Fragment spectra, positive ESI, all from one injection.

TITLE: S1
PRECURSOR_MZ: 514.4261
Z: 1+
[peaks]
	(81.070 56) = C6H9+
	(83.049 34) = C5H7O+
	(93.070 76) = C7H9+
	(95.086 67) = C7H11+
	(99.081 35) = C6H11O+
	(105.070 49) = C8H9+
	(107.086 100) = C8H11+
	(109.101 98) = C8H13+
	(119.086 58) = C9H11+
	(121.101 70) = C9H13+
	(133.101 51)
	(135.117 69) = C10H15+
	(145.101 44) = C11H13+
	(147.117 81) = C11H15+
	(149.096 48) = C10H13O+
	(149.133 58) = C11H17+
	(159.117 53) = C12H15+
	(173.133 36) = C13H17+
END
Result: Tentative composition C33H56NO3+. (p = 0.81). RT 711 s.

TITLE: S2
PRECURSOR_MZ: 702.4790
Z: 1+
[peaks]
	(89.060 30)
	(107.086 35) = C8H11+
	(109.101 14) = C8H13+
	(125.060 28) = C7H9O2+
	(125.096 100) = C8H13O+
	(133.086 19)
	(149.096 35) = C10H13O+
	(161.096 13) = C11H13O+
	(167.107 12) = C10H15O2+
	(189.127 15) = C13H17O+
	(261.186 23) = C17H25O2+
	(279.196 24) = C17H27O3+
	(319.228 18) = C20H31O3+
	(421.295 20) = C25H41O5+
	(443.317 19)
	(461.327 72)
	(522.525 13)
	(631.422 31) = C37H59O8+ (loss of H9NO3)
END
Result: Likely formula C37H64O11 ([M+NH4]+, ion C37H68NO11+). (p = 0.96). RT 712 s.
Ranked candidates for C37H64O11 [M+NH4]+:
  CCC1(C2OC(C3OC(O)(CO)C(C)CC3C)CC2C)CCC(C2(C)CCC3(CC(O)C(C)C(C(C)C(OC)C(C)C(=O)OC)O3)O2)O1, p=0.12
  CCC1(C2OC(C3OC(CO)(OC)C(C)CC3C)CC2C)CCC(C2(C)CCC3(CC(O)C(C)C(C(C)C(OC)C(C)C(=O)O)O3)O2)O1, p=0.04
  CCC1(C2CCC(CC)(C3OC(C4OC(O)(CO)C(C)CC4C)CC3C)O2)CCC2(CC(O)C(C)C(C(C)C(OC)C(C)C(=O)O)O2)O1, p=0.03
  something else, p=0.81

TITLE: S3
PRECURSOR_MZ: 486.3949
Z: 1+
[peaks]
	(81.070 43) = C6H9+
	(83.049 52) = C5H7O+
	(93.070 36) = C7H9+
	(95.086 41) = C7H11+
	(99.081 61) = C6H11O+
	(105.070 36) = C8H9+
	(107.086 54) = C8H11+
	(109.101 47) = C8H13+
	(119.086 44) = C9H11+
	(121.101 30) = C9H13+
	(131.086 19) = C10H11+
	(133.101 33)
	(145.101 34) = C11H13+
	(147.117 46) = C11H15+
	(149.096 100) = C10H13O+
	(157.101 23) = C12H13+
	(159.117 28) = C12H15+
	(173.133 21) = C13H17+
END
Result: Ion formula C31H52NO3+; adduct and structure open. Likely class: Prenol lipids. (p = 0.97). RT 714 s.

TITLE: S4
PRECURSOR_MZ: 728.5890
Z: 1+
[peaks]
	(83.086 14) = C6H11+
	(85.101 6) = C6H13+
	(89.060 7)
	(95.085 5) = C7H11+
	(97.101 18) = C7H13+
	(99.081 6) = C6H11O+
	(101.096 23) = C6H13O+
	(111.117 12) = C8H15+
	(113.133 32) = C8H17+
	(115.076 13) = C6H11O2+
	(117.091 100) = C6H13O2+
	(159.138 7) = C9H19O2+
	(171.175 19) = C11H23O+
	(175.133 17) = C9H19O3+
	(229.217 22) = C14H29O2+
	(233.175 10) = C12H25O4+
	(287.258 6) = C17H35O3+
	(447.344 5)
END
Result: Likely formula C38H78O11 ([M+NH4]+, ion C38H82NO11+). (p = 0.95). RT 717 s.
Ranked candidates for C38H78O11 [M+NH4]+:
  CCCCCCCCOC(C)COC(C)COC(C)COC(C)COC(C)COC(C)COC(C)COC(C)COC(C)COC(C)CO, p=0.15
  CCCCCCCCOCC(C)OCC(C)OCC(C)OCC(C)OCC(C)OCC(C)OCC(C)OCC(C)OCC(C)OCC(C)O (in silico), p=0.12
  something else, p=0.73

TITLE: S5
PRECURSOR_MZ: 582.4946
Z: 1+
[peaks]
	(83.086 7) = C6H11+
	(85.101 100) = C6H13+
	(97.101 5) = C7H13+
	(99.117 11) = C7H15+
	(101.096 7) = C6H13O+
	(111.117 4) = C8H15+
	(117.091 47) = C6H13O2+
	(141.164 15) = C10H21+
	(175.133 7) = C9H19O3+
	(199.206 10) = C13H27O+
	(233.175 5) = C12H25O4+
	(257.248 15) = C16H33O2+
	(278.285 4) = C19H36N+
	(564.536 5)
END
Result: Likely formula C31H64O8 ([M+NH4]+, ion C31H68NO8+). (p = 0.95). RT 718 s.
Ranked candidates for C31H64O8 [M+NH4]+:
  CCCCCCCCCCOCC(C)OCC(C)OCC(C)OCC(C)OCC(C)OCC(C)OCC(C)O (in silico), p=0.19
  something else, p=0.81

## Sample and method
Source given for the study: environmental samples
Acquired on: Q Exactive
Material: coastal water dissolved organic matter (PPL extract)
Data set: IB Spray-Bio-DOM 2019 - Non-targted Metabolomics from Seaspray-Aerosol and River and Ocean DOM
